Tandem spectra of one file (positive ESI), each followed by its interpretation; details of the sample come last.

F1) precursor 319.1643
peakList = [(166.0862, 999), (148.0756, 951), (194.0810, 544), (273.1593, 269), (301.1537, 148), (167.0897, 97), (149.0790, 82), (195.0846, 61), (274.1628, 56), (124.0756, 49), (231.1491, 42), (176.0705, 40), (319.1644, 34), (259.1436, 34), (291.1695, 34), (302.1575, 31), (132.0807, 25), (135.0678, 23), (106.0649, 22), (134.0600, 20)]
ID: Likely formula C17H22N2O4 ([M+H]+, ion C17H23N2O4+). Estimated probability 0.96. RT = 179 s.
Peak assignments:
124.0756: C7H10NO+
148.0756: C9H10NO+
166.0862: C9H12NO2+
176.0705: C10H10NO2+
194.0810: C10H12NO3+
231.1491: C14H19N2O+
273.1593: C16H21N2O2+
301.1537: C17H21N2O3+
319.1644: precursor

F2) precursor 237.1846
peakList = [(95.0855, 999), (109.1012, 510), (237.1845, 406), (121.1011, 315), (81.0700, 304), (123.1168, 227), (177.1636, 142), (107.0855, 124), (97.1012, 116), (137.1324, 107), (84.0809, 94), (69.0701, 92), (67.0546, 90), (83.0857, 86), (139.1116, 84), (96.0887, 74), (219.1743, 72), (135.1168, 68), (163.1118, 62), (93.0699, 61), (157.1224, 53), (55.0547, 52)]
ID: Likely formula C15H24O2 ([M+H]+, ion C15H25O2+). Estimated probability 0.87. RT = 177 s.
Peak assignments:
55.0547: C4H7+
67.0546: C5H7+
69.0701: C5H9+
81.0700: C6H9+
83.0857: C6H11+
93.0699: C7H9+
95.0855: C7H11+
97.1012: C7H13+
107.0855: C8H11+
109.1012: C8H13+
123.1168: C9H15+
135.1168: C10H15+
137.1324: C10H17+
139.1116: C9H15O+
157.1224: C9H17O2+
163.1118: C11H15O+
177.1636: C13H21+
219.1743: C15H23O+
237.1845: precursor

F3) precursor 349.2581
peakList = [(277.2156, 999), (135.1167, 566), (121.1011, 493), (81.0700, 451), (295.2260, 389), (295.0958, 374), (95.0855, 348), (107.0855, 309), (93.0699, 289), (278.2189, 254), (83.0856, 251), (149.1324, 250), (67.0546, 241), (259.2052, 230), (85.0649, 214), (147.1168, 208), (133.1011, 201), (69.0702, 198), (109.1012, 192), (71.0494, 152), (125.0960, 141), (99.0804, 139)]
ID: Likely formula C18H36O6 ([M+H]+, ion C18H37O6+). Likely class: Fatty Acyls. Estimated probability 0.98. RT = 176 s.
Chance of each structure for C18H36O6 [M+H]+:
9,10,12,13-Tetrahydroxyoctadecanoic acid, CCCCCC(O)C(O)CC(O)C(O)CCCCCCCC(=O)O 0.19
O=C(O)CCCCCCCC(O)CCC(O)C(O)CCCCCO (in silico) 0.05
other 0.76
Peak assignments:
67.0546: C5H7+
69.0702: C5H9+
71.0494: C4H7O+
81.0700: C6H9+
83.0856: C6H11+
85.0649: C5H9O+
93.0699: C7H9+
95.0855: C7H11+
99.0804: C6H11O+
107.0855: C8H11+
109.1012: C8H13+
125.0960: C8H13O+
135.1167: C10H15+
147.1168: C11H15+
149.1324: C11H17+
259.2052: C18H27O+
277.2156: C18H29O2+
295.2260: C18H31O3+

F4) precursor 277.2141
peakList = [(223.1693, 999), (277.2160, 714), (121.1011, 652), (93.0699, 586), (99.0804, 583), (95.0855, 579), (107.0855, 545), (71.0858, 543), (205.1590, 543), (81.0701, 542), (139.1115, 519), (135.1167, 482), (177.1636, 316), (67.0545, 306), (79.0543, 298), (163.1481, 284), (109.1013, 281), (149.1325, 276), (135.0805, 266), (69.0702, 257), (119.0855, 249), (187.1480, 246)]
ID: Level 4: C18H29O2+. Co-elutes with F3, which gives this ion as a fragment: possibly formed in the source. RT = 178 s.
Peak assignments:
67.0545: C5H7+
69.0702: C5H9+
71.0858: C5H11+
79.0543: C6H7+
81.0701: C6H9+
93.0699: C7H9+
95.0855: C7H11+
99.0804: C6H11O+
107.0855: C8H11+
109.1013: C8H13+
119.0855: C9H11+
135.0805: C9H11O+
135.1167: C10H15+
139.1115: C9H15O+
149.1325: C11H17+
163.1481: C12H19+
177.1636: C13H21+
187.1480: C14H19+
205.1590: C14H21O+
223.1693: C14H23O2+
277.2160: precursor

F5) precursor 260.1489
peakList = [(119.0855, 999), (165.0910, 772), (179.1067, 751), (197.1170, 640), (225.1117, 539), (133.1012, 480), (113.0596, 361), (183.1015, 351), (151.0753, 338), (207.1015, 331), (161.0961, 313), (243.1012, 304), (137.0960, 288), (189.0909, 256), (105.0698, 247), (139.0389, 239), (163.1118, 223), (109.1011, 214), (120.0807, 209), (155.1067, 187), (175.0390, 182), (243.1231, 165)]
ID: The ion is C12H22NO5+. Estimated probability 1.00. RT = 178 s.
Peak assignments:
105.0698: C8H9+
109.1011: C8H13+
113.0596: C6H9O2+
119.0855: C9H11+
137.0960: C9H13O+
139.0389: C7H7O3+
151.0753: C9H11O2+
155.1067: C9H15O2+
161.0961: C11H13O+
163.1118: C11H15O+
165.0910: C10H13O2+
179.1067: C11H15O2+
183.1015: C10H15O3+
189.0909: C12H13O2+
197.1170: C11H17O3+
207.1015: C12H15O3+
225.1117: C12H17O4+
243.1231: C12H19O5+

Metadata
Sample origin: Mus musculus
Mass spectrometer: Q Exactive
Preparation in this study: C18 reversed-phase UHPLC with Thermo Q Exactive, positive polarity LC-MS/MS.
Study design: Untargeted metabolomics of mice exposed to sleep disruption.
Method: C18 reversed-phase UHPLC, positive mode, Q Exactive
Treatment: sleep disruption (group not specified)
Strain: C57BL/6N
Dataset: ONR MouseStudy
